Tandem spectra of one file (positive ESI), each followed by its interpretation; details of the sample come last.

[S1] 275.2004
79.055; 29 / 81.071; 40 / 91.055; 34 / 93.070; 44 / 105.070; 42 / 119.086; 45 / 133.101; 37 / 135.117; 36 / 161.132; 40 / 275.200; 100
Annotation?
Ion formula C18H27O2+; adduct and structure open. Confidence 1.00. Collision energy 27.5.
Annotated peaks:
79.055 = C6H7+
81.071 = C6H9+
91.055 = C7H7+
93.070 = C7H9+
105.070 = C8H9+
119.086 = C9H11+
133.101 = C10H13+
135.117 = C10H15+
161.132 = C12H17+
275.200 = precursor

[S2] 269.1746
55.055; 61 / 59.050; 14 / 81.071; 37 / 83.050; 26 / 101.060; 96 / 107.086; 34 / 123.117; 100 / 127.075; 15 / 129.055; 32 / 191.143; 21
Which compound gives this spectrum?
Ion formula C15H25O4+; adduct and structure open. Confidence 0.99. Collision energy 27.5.
Annotated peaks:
55.055 = C4H7+
59.050 = C3H7O+
81.071 = C6H9+
83.050 = C5H7O+
101.060 = C5H9O2+
107.086 = C8H11+
123.117 = C9H15+
127.075 = C7H11O2+
129.055 = C6H9O3+
191.143 = C13H19O+

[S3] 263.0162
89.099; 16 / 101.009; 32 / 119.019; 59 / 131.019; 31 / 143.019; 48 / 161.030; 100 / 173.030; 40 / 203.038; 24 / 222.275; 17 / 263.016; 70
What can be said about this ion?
No annotation. Collision energy 27.5.

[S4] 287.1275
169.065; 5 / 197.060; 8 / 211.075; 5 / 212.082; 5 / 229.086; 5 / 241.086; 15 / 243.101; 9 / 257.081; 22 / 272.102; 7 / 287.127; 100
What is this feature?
Ion formula C17H19O4+; adduct and structure open. Confidence 1.00. Collision energy 27.5.
Annotated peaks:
169.065 = C12H9O+
197.060 = C13H9O2+
211.075 = C14H11O2+
212.082 = C14H12O2+•
229.086 = C14H13O3+
241.086 = C15H13O3+
243.101 = C15H15O3+
257.081 = C15H13O4+
287.127 = precursor

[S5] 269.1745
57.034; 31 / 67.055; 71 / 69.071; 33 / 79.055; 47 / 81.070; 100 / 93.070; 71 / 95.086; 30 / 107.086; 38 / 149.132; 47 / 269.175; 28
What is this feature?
Ion formula C15H25O4+; adduct and structure open. Confidence 1.00. Collision energy 27.5.
Annotated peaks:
57.034 = C3H5O+
67.055 = C5H7+
69.071 = C5H9+
79.055 = C6H7+
81.070 = C6H9+
93.070 = C7H9+
95.086 = C7H11+
107.086 = C8H11+
149.132 = C11H17+
269.175 = precursor

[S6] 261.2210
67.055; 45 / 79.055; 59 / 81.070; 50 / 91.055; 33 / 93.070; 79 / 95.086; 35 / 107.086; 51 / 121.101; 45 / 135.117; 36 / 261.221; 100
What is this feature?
Ion formula C18H29O+; adduct and structure open. Confidence 1.00. Collision energy 27.5.
Annotated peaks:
67.055 = C5H7+
79.055 = C6H7+
81.070 = C6H9+
91.055 = C7H7+
93.070 = C7H9+
95.086 = C7H11+
107.086 = C8H11+
121.101 = C9H13+
135.117 = C10H15+
261.221 = precursor

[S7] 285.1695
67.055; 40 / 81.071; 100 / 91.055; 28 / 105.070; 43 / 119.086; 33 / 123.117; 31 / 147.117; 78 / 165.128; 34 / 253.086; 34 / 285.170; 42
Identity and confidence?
Ion formula C15H25O5+; adduct and structure open. Confidence 0.99. Collision energy 27.5.
Annotated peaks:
67.055 = C5H7+
81.071 = C6H9+
91.055 = C7H7+
105.070 = C8H9+
119.086 = C9H11+
123.117 = C9H15+
147.117 = C11H15+
165.128 = C11H17O+
285.170 = precursor

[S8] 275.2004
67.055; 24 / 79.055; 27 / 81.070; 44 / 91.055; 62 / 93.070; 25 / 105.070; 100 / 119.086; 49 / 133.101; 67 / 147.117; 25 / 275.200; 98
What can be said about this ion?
Ion formula C18H27O2+; adduct and structure open. Confidence 1.00. Collision energy 27.5.
Annotated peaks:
67.055 = C5H7+
79.055 = C6H7+
81.070 = C6H9+
91.055 = C7H7+
93.070 = C7H9+
105.070 = C8H9+
119.086 = C9H11+
133.101 = C10H13+
147.117 = C11H15+
275.200 = precursor

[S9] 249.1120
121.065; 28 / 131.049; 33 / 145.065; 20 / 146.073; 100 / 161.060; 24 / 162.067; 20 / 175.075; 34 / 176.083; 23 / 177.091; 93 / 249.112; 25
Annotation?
Ion formula C14H17O4+; adduct and structure open. Confidence 0.99. Collision energy 27.5.
Annotated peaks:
121.065 = C8H9O+
131.049 = C9H7O+
145.065 = C10H9O+
146.073 = C10H10O+•
161.060 = C10H9O2+
162.067 = C10H10O2+•
175.075 = C11H11O2+
176.083 = C11H12O2+•
177.091 = C11H13O2+
249.112 = precursor

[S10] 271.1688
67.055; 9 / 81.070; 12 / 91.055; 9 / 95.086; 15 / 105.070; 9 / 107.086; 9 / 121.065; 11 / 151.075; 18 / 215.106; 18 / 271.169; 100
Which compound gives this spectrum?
Ion formula C18H23O2+; adduct and structure open. Confidence 0.99. Collision energy 27.5.
Annotated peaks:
67.055 = C5H7+
81.070 = C6H9+
91.055 = C7H7+
95.086 = C7H11+
105.070 = C8H9+
107.086 = C8H11+
121.065 = C8H9O+
151.075 = C9H11O2+
215.106 = C14H15O2+
271.169 = precursor

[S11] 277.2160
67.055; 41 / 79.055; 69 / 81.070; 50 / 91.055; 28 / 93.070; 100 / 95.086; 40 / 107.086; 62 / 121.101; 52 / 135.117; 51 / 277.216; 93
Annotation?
Ion formula C18H29O2+; adduct and structure open. Confidence 1.00. Collision energy 27.5.
Annotated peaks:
67.055 = C5H7+
79.055 = C6H7+
81.070 = C6H9+
91.055 = C7H7+
93.070 = C7H9+
95.086 = C7H11+
107.086 = C8H11+
121.101 = C9H13+
135.117 = C10H15+
277.216 = precursor

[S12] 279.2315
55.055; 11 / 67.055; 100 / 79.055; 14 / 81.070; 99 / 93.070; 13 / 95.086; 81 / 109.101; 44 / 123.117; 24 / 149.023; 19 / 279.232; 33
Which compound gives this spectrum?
Ion formula C18H31O2+; adduct and structure open. Confidence 1.00. Collision energy 27.5.
Annotated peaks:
55.055 = C4H7+
67.055 = C5H7+
79.055 = C6H7+
81.070 = C6H9+
93.070 = C7H9+
95.086 = C7H11+
109.101 = C8H13+
123.117 = C9H15+
279.232 = precursor

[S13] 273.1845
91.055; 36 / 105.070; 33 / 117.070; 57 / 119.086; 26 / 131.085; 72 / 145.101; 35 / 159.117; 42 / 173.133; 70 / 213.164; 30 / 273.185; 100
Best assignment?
Ion formula C18H25O2+; adduct and structure open. Confidence 1.00. Collision energy 27.5.
Annotated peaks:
91.055 = C7H7+
105.070 = C8H9+
117.070 = C9H9+
119.086 = C9H11+
131.085 = C10H11+
145.101 = C11H13+
159.117 = C12H15+
173.133 = C13H17+
213.164 = C16H21+
273.185 = precursor

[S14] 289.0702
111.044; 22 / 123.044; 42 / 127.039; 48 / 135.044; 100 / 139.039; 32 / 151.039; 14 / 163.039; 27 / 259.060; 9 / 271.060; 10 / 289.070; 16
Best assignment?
C15H13O6+; most likely C15H12O6 as [M+H]+. No structure assigned. Confidence 0.95. Collision energy 27.5.
Chance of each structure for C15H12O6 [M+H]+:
2-(3,4-dihydroxyphenyl)-2H-chromene-3,5,7-triol, OC1=Cc2c(O)cc(O)cc2OC1c1ccc(O)c(O)c1, p=12%
Oc1ccc2c(c1)OC1c3c(O)cc(O)cc3OC2C1O, p=6%
2-(2,6-dihydroxyphenyl)-5,7-dihydroxy-4H-chromen-3-one, O=C1Cc2c(O)cc(O)cc2OC1c1c(O)cccc1O, p=5%
something else, p=77%
Annotated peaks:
111.044 = C6H7O2+
123.044 = C7H7O2+
127.039 = C6H7O3+
135.044 = C8H7O2+
139.039 = C7H7O3+
151.039 = C8H7O3+
163.039 = C9H7O3+
259.060 = C14H11O5+
271.060 = C15H11O5+
289.070 = precursor

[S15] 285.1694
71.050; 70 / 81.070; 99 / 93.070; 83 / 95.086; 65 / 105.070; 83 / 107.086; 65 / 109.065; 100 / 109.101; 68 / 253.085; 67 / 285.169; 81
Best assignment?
Ion formula C15H25O5+; adduct and structure open. Confidence 0.97. Collision energy 27.5.
Annotated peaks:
71.050 = C4H7O+
81.070 = C6H9+
93.070 = C7H9+
95.086 = C7H11+
105.070 = C8H9+
107.086 = C8H11+
109.065 = C7H9O+
109.101 = C8H13+
285.169 = precursor

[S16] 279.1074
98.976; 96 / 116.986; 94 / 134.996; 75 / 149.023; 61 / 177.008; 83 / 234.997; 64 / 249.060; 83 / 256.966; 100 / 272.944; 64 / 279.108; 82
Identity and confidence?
Unassigned. Collision energy 27.5.

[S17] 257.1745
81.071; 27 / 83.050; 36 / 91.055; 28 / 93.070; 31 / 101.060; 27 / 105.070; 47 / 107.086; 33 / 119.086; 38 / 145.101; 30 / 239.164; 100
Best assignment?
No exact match. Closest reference: FA 18:2;O3 ([M+H-H2O]+ 311.2217), shifted by -54.0470 (-C4H6). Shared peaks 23, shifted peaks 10. Ion formula C14H25O4+. The scaffold is a hypothesis. Collision energy 27.5.
Annotated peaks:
81.071 = C6H9+
83.050 = C5H7O+
91.055 = C7H7+
93.070 = C7H9+
105.070 = C8H9+
107.086 = C8H11+
119.086 = C9H11+
145.101 = C11H13+
239.164 = C14H23O3+

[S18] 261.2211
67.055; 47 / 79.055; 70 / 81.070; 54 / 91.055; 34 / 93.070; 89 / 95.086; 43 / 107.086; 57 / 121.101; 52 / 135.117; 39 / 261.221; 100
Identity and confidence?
Ion formula C18H29O+; adduct and structure open. Confidence 1.00. Collision energy 27.5.
Annotated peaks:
67.055 = C5H7+
79.055 = C6H7+
81.070 = C6H9+
91.055 = C7H7+
93.070 = C7H9+
95.086 = C7H11+
107.086 = C8H11+
121.101 = C9H13+
135.117 = C10H15+
261.221 = precursor

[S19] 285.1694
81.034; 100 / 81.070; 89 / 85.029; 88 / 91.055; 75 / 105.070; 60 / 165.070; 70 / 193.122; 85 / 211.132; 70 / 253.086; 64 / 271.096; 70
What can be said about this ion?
Ion formula C15H25O5+; adduct and structure open. Confidence 1.00. Collision energy 27.5.
Chance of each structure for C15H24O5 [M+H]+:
O=C(CCCCCCCc1ccco1)OCC(O)CO (in silico), p=11%
CCC=CCC1C(=O)CCC1CC(=O)OCC(O)CO, p=10%
something else, p=79%
Annotated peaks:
81.034 = C5H5O+
81.070 = C6H9+
85.029 = C4H5O2+
91.055 = C7H7+
105.070 = C8H9+
193.122 = C12H17O2+
211.132 = C12H19O3+

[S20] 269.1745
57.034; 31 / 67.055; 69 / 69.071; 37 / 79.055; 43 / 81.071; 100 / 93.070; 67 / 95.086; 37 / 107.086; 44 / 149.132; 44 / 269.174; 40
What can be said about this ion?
Ion formula C15H25O4+; adduct and structure open. Confidence 1.00. Collision energy 27.5.
Annotated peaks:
57.034 = C3H5O+
67.055 = C5H7+
69.071 = C5H9+
79.055 = C6H7+
81.071 = C6H9+
93.070 = C7H9+
95.086 = C7H11+
107.086 = C8H11+
149.132 = C11H17+
269.174 = precursor

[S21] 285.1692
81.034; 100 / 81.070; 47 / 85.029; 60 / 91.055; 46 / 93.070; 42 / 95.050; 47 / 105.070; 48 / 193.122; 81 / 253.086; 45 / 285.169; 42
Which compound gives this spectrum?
C15H25O5+; most likely C15H24O5 as [M+H]+. No structure assigned. Confidence 0.71. Collision energy 27.5.
Chance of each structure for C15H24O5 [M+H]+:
O=C(CCCCCCCc1ccco1)OCC(O)CO (in silico), p=11%
CCC=CCC1C(=O)CCC1CC(=O)OCC(O)CO, p=10%
something else, p=79%
Annotated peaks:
81.034 = C5H5O+
81.070 = C6H9+
85.029 = C4H5O2+
91.055 = C7H7+
93.070 = C7H9+
95.050 = C6H7O+
105.070 = C8H9+
193.122 = C12H17O2+
285.169 = precursor

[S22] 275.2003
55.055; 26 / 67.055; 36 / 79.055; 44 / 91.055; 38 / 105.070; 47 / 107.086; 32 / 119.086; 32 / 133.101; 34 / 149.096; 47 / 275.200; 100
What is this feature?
Ion formula C18H27O2+; adduct and structure open. Confidence 1.00. Collision energy 27.5.
Annotated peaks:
55.055 = C4H7+
67.055 = C5H7+
79.055 = C6H7+
91.055 = C7H7+
105.070 = C8H9+
107.086 = C8H11+
119.086 = C9H11+
133.101 = C10H13+
149.096 = C10H13O+
275.200 = precursor

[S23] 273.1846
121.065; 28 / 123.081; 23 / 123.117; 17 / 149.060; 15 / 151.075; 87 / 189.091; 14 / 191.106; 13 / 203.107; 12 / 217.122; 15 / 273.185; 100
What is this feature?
Ion formula C18H25O2+; adduct and structure open. Confidence 1.00. Collision energy 27.5.
Annotated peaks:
121.065 = C8H9O+
123.081 = C8H11O+
123.117 = C9H15+
149.060 = C9H9O2+
151.075 = C9H11O2+
189.091 = C12H13O2+
191.106 = C12H15O2+
203.107 = C13H15O2+
217.122 = C14H17O2+
273.185 = precursor

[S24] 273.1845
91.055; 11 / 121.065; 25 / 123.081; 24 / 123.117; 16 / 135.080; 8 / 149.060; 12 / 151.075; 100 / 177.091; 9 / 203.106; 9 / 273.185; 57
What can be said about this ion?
Ion formula C18H25O2+; adduct and structure open. Confidence 1.00. Collision energy 27.5.
Annotated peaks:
91.055 = C7H7+
121.065 = C8H9O+
123.081 = C8H11O+
123.117 = C9H15+
135.080 = C9H11O+
149.060 = C9H9O2+
151.075 = C9H11O2+
177.091 = C11H13O2+
203.106 = C13H15O2+
273.185 = precursor

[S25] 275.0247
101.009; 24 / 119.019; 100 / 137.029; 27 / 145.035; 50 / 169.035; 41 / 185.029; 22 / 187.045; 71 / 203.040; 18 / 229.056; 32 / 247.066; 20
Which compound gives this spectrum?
Unknown. Collision energy 27.5.

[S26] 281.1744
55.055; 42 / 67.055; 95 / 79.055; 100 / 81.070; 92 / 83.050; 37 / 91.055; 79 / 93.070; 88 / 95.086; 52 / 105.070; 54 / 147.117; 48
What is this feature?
Ion formula C16H25O4+; adduct and structure open. Confidence 1.00. Collision energy 27.5.
Annotated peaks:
55.055 = C4H7+
67.055 = C5H7+
79.055 = C6H7+
81.070 = C6H9+
83.050 = C5H7O+
91.055 = C7H7+
93.070 = C7H9+
95.086 = C7H11+
105.070 = C8H9+
147.117 = C11H15+

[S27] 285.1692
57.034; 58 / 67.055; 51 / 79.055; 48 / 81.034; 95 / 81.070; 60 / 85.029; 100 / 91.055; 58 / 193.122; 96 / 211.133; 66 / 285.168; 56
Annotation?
No annotation. Collision energy 27.5.

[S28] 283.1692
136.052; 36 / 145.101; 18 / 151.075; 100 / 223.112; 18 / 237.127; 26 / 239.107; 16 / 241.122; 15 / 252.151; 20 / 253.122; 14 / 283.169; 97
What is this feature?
Ion formula C19H23O2+; adduct and structure open. Confidence 1.00. Collision energy 27.5.
Annotated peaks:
136.052 = C8H8O2+•
145.101 = C11H13+
151.075 = C9H11O2+
223.112 = C16H15O+
237.127 = C17H17O+
239.107 = C16H15O2+
241.122 = C16H17O2+
252.151 = C18H20O+•
253.122 = C17H17O2+
283.169 = precursor

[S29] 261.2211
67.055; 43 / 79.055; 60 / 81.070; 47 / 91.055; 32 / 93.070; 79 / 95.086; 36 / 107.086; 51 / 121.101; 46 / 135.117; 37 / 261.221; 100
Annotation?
Ion formula C18H29O+; adduct and structure open. Confidence 1.00. Collision energy 27.5.
Annotated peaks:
67.055 = C5H7+
79.055 = C6H7+
81.070 = C6H9+
91.055 = C7H7+
93.070 = C7H9+
95.086 = C7H11+
107.086 = C8H11+
121.101 = C9H13+
135.117 = C10H15+
261.221 = precursor

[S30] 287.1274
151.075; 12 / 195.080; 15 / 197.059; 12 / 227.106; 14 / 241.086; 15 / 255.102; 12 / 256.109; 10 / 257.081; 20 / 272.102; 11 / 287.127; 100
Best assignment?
Ion formula C17H19O4+; adduct and structure open. Confidence 0.99. Collision energy 27.5.
Annotated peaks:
151.075 = C9H11O2+
195.080 = C14H11O+
197.059 = C13H9O2+
227.106 = C15H15O2+
241.086 = C15H13O3+
255.102 = C16H15O3+
256.109 = C16H16O3+•
257.081 = C15H13O4+
287.127 = precursor

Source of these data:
Source given for the study: Cinnamomum camphora
Mass spectrometer: Q Exactive
Dataset: Reference metabolome of Cinnamomum camphora, several tissues, redundant spectra removed
